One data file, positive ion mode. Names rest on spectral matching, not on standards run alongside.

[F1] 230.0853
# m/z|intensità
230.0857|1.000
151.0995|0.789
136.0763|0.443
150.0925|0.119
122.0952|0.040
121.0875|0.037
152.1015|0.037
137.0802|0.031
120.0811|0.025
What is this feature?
Ion C10H16NO3S+, likely [M+H]+ of C10H15NO3S; structure open. tR 2.5 min.
Possible structures for C10H15NO3S [M+H]+ (probability): 4-methoxy-3,5-dimethyl-2-(methylsulfonylmethyl)pyridine, COc1c(C)cnc(CS(C)(=O)=O)c1C: 58% | not listed: 42%

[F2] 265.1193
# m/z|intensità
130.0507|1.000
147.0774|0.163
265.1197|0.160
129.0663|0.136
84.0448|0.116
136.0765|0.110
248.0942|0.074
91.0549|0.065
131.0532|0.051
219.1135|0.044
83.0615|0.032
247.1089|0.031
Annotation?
[M+H]+ of Phenylacetylglutamine (C13H16N2O4); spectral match. NC(=O)CCC(NC(=O)Cc1ccccc1)C(=O)O. (Organic acids and derivatives > Carboxylic acids and derivatives). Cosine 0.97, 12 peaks. tR 2.6 min.

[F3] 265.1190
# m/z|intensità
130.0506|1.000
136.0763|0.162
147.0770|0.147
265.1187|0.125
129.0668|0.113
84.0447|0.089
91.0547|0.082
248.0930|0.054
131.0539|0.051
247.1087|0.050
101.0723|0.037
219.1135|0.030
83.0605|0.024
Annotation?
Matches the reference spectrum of Phenylacetylglutamine. Formula C13H16N2O4, ion [M+H]+, structure NC(=O)CCC(NC(=O)Cc1ccccc1)C(=O)O. Belongs to Organic acids and derivatives > Carboxylic acids and derivatives. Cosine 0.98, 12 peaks. tR 2.6 min.

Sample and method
Organism: Homo sapiens
Instrument: maXis 4G
Preparation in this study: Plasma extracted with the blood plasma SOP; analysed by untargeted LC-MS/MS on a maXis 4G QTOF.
Clinical group: healthy
Material: blood plasma
Dataset: Nobel twin study blood plasma
Keywords: blood, serum, twins, NAFLD, Cirrhosis
MassIVE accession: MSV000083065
